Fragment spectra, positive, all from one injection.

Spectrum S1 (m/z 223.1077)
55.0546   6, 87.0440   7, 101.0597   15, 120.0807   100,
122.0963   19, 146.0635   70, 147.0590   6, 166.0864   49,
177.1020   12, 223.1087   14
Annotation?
[M+H]+ of C11H14N2O3: Glycyl-phenylalanine, NCC(=O)NC(Cc1ccccc1)C(=O)O, or an isomer much like it. Likely class: Carboxylic acids and derivatives. tR 50 s.
Chance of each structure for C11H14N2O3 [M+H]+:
- Glycyl-phenylalanine, NCC(=O)NC(Cc1ccccc1)C(=O)O (91%)
- not listed (9%)
Peak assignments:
- m/z 55.0546 C4H7+
- m/z 87.0440 C4H7O2+
- m/z 101.0597 C5H9O2+
- m/z 120.0807 C8H10N+
- m/z 122.0963 C8H12N+
- m/z 166.0864 C9H12NO2+ (loss of C2H3NO)
- m/z 177.1020 C10H13N2O+ (loss of CH2O2)
- m/z 223.1087 C11H15N2O3+ (precursor)

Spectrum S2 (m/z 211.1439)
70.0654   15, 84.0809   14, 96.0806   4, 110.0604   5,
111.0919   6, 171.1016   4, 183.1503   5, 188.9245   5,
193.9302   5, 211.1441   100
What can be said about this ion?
Ion formula C11H19N2O2+; adduct and structure open. tR 52 s.
Peak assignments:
- m/z 70.0654 C4H8N+
- m/z 84.0809 C5H10N+
- m/z 96.0806 C6H10N+
- m/z 110.0604 C6H8NO+
- m/z 111.0919 C6H11N2+
- m/z 211.1441 C11H19N2O2+ (precursor)

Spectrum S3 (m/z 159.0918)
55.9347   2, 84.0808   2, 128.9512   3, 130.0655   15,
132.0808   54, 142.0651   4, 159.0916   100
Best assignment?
Likely formula C10H10N2 ([M+H]+, ion C10H11N2+). tR 55 s.
Chance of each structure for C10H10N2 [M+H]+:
- 1,2,3,4-tetrahydropyrrolo[2,3-b]indole, c1ccc2c3c([nH]c2c1)NCC3 (15%)
- not listed (85%)
Peak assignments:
- m/z 130.0655 C9H8N+ (loss of CH3N)
- m/z 132.0808 C9H10N+ (loss of HCN)
- m/z 142.0651 C10H8N+ (loss of NH3)
- m/z 159.0916 C10H11N2+ (precursor)

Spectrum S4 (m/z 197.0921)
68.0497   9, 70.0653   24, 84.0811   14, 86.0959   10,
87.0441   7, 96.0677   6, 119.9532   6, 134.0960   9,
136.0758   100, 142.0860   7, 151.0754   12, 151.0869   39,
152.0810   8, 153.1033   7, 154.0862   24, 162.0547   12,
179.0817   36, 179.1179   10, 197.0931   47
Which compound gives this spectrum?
Ion formula C9H13N2O3+; adduct and structure open. tR 56 s.
Peak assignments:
- m/z 68.0497 C4H6N+
- m/z 70.0653 C4H8N+
- m/z 84.0811 C5H10N+
- m/z 87.0441 C4H7O2+
- m/z 136.0758 C8H10NO+ (loss of CH3NO2)
- m/z 142.0860 C7H12NO2+ (loss of C2HNO)
- m/z 151.0869 C8H11N2O+ (loss of CH2O2)
- m/z 154.0862 C8H12NO2+ (loss of HNCO)
- m/z 162.0547 C9H8NO2+ (loss of H2O + NH3)
- m/z 179.0817 C9H11N2O2+ (loss of H2O)
- m/z 197.0931 C9H13N2O3+ (precursor)

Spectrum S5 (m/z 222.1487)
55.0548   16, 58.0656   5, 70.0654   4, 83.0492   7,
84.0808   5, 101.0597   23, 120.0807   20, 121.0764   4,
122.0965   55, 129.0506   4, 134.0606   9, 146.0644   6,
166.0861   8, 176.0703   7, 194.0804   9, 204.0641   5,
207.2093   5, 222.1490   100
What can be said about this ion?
Ion formula C13H20NO2+; adduct and structure open. tR 57 s.
Peak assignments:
- m/z 55.0548 C4H7+
- m/z 58.0656 C3H8N+
- m/z 70.0654 C4H8N+
- m/z 83.0492 C5H7O+
- m/z 84.0808 C5H10N+
- m/z 101.0597 C5H9O2+
- m/z 120.0807 C8H10N+
- m/z 122.0965 C8H12N+
- m/z 134.0606 C8H8NO+ (loss of C5H12O)
- m/z 166.0861 C9H12NO2+ (loss of C4H8)
- m/z 222.1490 C13H20NO2+ (precursor)

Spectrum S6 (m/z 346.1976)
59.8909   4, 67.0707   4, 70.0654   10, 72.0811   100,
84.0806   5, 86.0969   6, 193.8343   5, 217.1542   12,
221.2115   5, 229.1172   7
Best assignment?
Likely formula C15H27N3O6 ([M+H]+, ion C15H28N3O6+). Likely class: Carboxylic acids and derivatives. tR 75 s.
Peak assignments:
- m/z 70.0654 C4H8N+
- m/z 72.0811 C4H10N+
- m/z 84.0806 C5H10N+
- m/z 86.0969 C5H12N+
- m/z 217.1542 C10H21N2O3+

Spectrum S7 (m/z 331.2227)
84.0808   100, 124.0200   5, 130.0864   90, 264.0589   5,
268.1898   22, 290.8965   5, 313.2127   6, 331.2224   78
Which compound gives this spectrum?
Likely formula C16H30N2O5 ([M+H]+, ion C16H31N2O5+). Likely class: Carboxylic acids and derivatives. tR 78 s.
Chance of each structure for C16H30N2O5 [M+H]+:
- NC(CCCCNC(=O)CCCCCCCCC(=O)O)C(=O)O (in silico) (12%)
- NCCCCC(NC(=O)CCCCCCCCC(=O)O)C(=O)O (in silico) (7%)
- not listed (81%)
Peak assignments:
- m/z 84.0808 C5H10N+
- m/z 130.0864 C6H12NO2+
- m/z 313.2127 C16H29N2O4+ (loss of H2O)
- m/z 331.2224 C16H31N2O5+ (precursor)

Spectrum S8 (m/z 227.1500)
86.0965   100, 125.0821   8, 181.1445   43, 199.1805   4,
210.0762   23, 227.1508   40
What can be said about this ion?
Likely formula C10H18N4O2 ([M+H]+, ion C10H19N4O2+). Likely class: Carboxylic acids and derivatives. tR 82 s.
Chance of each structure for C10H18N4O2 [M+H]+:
- CC(C)CC(NCc1cn(C)nn1)C(=O)O (32%)
- CC(C)CC(NCc1ncnn1C)C(=O)O (3%)
- not listed (65%)
Peak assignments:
- m/z 86.0965 C5H12N+
- m/z 125.0821 C5H9N4+
- m/z 181.1445 C9H17N4+ (loss of CH2O2)
- m/z 227.1508 C10H19N4O2+ (precursor)

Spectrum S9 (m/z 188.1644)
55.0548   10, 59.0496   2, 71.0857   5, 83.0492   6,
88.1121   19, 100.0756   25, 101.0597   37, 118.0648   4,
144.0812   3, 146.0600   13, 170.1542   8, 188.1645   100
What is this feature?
Likely formula C10H21NO2 ([M+H]+, ion C10H22NO2+). tR 85 s.
Peak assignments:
- m/z 55.0548 C4H7+
- m/z 59.0496 C3H7O+
- m/z 71.0857 C5H11+
- m/z 83.0492 C5H7O+
- m/z 88.1121 C5H14N+
- m/z 100.0756 C5H10NO+ (loss of C5H12O)
- m/z 101.0597 C5H9O2+ (loss of C5H13N)
- m/z 170.1542 C10H20NO+ (loss of H2O)
- m/z 188.1645 C10H22NO2+ (precursor)

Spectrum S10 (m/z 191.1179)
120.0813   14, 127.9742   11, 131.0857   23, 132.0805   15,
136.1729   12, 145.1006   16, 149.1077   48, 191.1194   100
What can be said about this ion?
Likely formula C11H14N2O ([M+H]+, ion C11H15N2O+). tR 85 s.
Chance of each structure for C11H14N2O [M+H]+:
- 1-(8-amino-3,4-dihydro-1H-isoquinolin-2-yl)ethanone, CC(=O)N1CCc2cccc(N)c2C1 (9%)
- 1-(7-amino-3,4-dihydro-1H-isoquinolin-2-yl)ethanone, CC(=O)N1CCc2ccc(N)cc2C1 (4%)
- 1-(5-amino-3,4-dihydro-1H-isoquinolin-2-yl)ethanone, CC(=O)N1CCc2c(N)cccc2C1 (4%)
- not listed (83%)
Peak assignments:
- m/z 120.0813 C8H10N+ (loss of C3H5NO)
- m/z 131.0857 C10H11+ (loss of CH4N2O)
- m/z 132.0805 C9H10N+ (loss of C2H5NO)
- m/z 149.1077 C9H13N2+ (loss of C2H2O)
- m/z 191.1194 C11H15N2O+ (precursor)

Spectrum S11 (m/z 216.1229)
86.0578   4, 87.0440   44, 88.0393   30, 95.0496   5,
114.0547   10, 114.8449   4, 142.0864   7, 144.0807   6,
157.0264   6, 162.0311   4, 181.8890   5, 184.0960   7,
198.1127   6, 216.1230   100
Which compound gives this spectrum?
Ion formula C10H18NO4+; adduct and structure open. Likely class: Carboxylic acids and derivatives. tR 99 s.
Peak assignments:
- m/z 87.0440 C4H7O2+
- m/z 88.0393 C3H6NO2+
- m/z 95.0496 C6H7O+
- m/z 114.0547 C5H8NO2+
- m/z 142.0864 C7H12NO2+ (loss of C3H6O2)
- m/z 144.0807 C10H10N+ (loss of H8O4)
- m/z 184.0960 C9H14NO3+ (loss of CH4O)
- m/z 198.1127 C10H16NO3+ (loss of H2O)
- m/z 216.1230 C10H18NO4+ (precursor)

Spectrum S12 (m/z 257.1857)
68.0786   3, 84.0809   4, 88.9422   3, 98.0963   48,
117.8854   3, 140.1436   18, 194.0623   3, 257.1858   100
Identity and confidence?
Likely formula C13H24N2O3 ([M+H]+, ion C13H25N2O3+). Likely class: Carboxylic acids and derivatives. tR 112 s.
Peak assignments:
- m/z 84.0809 C5H10N+
- m/z 98.0963 C6H12N+
- m/z 140.1436 C9H18N+
- m/z 257.1858 C13H25N2O3+ (precursor)

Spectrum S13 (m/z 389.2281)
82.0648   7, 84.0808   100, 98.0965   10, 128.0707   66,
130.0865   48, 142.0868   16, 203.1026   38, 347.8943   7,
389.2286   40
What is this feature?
Likely formula C18H32N2O7 ([M+H]+, ion C18H33N2O7+). Likely class: Carboxylic acids and derivatives. tR 112 s.
Peak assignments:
- m/z 82.0648 C5H8N+
- m/z 84.0808 C5H10N+
- m/z 98.0965 C6H12N+
- m/z 128.0707 C6H10NO2+
- m/z 130.0865 C6H12NO2+
- m/z 142.0868 C7H12NO2+
- m/z 203.1026 C8H15N2O4+
- m/z 389.2286 C18H33N2O7+ (precursor)

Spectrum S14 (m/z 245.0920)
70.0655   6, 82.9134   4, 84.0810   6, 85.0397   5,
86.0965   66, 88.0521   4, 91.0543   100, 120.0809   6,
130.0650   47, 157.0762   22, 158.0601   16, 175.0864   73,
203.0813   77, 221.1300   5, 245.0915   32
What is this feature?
Likely formula C13H12N2O3 ([M+H]+, ion C13H13N2O3+). tR 113 s.
Chance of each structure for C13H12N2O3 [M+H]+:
- 1-acetyl-3-benzylidenepiperazine-2,5-dione, CC(=O)N1CC(=O)NC(=Cc2ccccc2)C1=O (48%)
- not listed (52%)
Peak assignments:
- m/z 70.0655 C4H8N+
- m/z 85.0397 C3H5N2O+
- m/z 91.0543 C7H7+
- m/z 120.0809 C8H10N+
- m/z 130.0650 C9H8N+
- m/z 157.0762 C10H9N2+ (loss of C3H4O3)
- m/z 158.0601 C10H8NO+ (loss of C3H5NO2)
- m/z 175.0864 C10H11N2O+ (loss of C3H2O2)
- m/z 203.0813 C11H11N2O2+ (loss of C2H2O)
- m/z 245.0915 C13H13N2O3+ (precursor)

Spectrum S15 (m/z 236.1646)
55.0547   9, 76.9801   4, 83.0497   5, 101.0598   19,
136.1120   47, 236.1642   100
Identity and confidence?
Ion formula C14H22NO2+; adduct and structure open. tR 114 s.
Peak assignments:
- m/z 55.0547 C4H7+
- m/z 83.0497 C5H7O+
- m/z 101.0598 C5H9O2+
- m/z 136.1120 C9H14N+
- m/z 236.1642 C14H22NO2+ (precursor)

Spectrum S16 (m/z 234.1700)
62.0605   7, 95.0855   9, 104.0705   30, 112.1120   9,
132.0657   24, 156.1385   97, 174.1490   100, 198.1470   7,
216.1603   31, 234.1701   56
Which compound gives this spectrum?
Likely formula C11H23NO4 ([M+H]+, ion C11H24NO4+). tR 116 s.
Chance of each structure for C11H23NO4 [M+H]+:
- CCCCCC(O)C(CC(=O)O)NCCO (in silico) (10%)
- not listed (90%)
Peak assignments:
- m/z 62.0605 C2H8NO+
- m/z 95.0855 C7H11+
- m/z 104.0705 C4H10NO2+
- m/z 112.1120 C7H14N+
- m/z 132.0657 C5H10NO3+
- m/z 156.1385 C9H18NO+ (loss of C2H6O3)
- m/z 174.1490 C9H20NO2+ (loss of C2H4O2)
- m/z 216.1603 C11H22NO3+ (loss of H2O)
- m/z 234.1701 C11H24NO4+ (precursor)

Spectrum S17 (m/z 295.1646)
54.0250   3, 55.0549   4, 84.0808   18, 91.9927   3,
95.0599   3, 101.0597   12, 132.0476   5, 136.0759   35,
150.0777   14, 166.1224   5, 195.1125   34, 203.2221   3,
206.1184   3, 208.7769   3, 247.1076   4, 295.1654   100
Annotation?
Ion formula C15H23N2O4+; adduct and structure open. tR 117 s.
Chance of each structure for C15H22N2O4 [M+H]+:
- 2-(6-aminohexanoylamino)-3-(4-hydroxyphenyl)propanoic acid, NCCCCCC(=O)NC(Cc1ccc(O)cc1)C(=O)O (13%)
- not listed (87%)
Peak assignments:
- m/z 55.0549 C4H7+
- m/z 84.0808 C5H10N+
- m/z 95.0599 C5H7N2+
- m/z 101.0597 C5H9O2+
- m/z 136.0759 C8H10NO+
- m/z 166.1224 C10H16NO+
- m/z 195.1125 C10H15N2O2+
- m/z 206.1184 C12H16NO2+ (loss of C3H7NO2)
- m/z 247.1076 C13H15N2O3+ (loss of C2H8O)
- m/z 295.1654 C15H23N2O4+ (precursor)

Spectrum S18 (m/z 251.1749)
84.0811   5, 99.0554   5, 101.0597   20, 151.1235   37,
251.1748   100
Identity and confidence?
Ion formula C14H23N2O2+; adduct and structure open. tR 121 s.
Peak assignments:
- m/z 84.0811 C5H10N+
- m/z 99.0554 C4H7N2O+
- m/z 101.0597 C5H9O2+
- m/z 151.1235 C9H15N2+
- m/z 251.1748 C14H23N2O2+ (precursor)

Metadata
Sample origin: Mus musculus
Instrument: Q Exactive
Strain: C57BL/6N
Setting: chronic disruption of rhythms
Method: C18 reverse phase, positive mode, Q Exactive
Material: feces
Social defeat: SHC
Latitude and longitude as deposited: 40.10 N, 107.25 W
Time: day -1
Treatment: vehicle (borate-buffered saline)
Study: ONR Primary - Stool
Tags: GNPS, stool, sleep, metabolomics
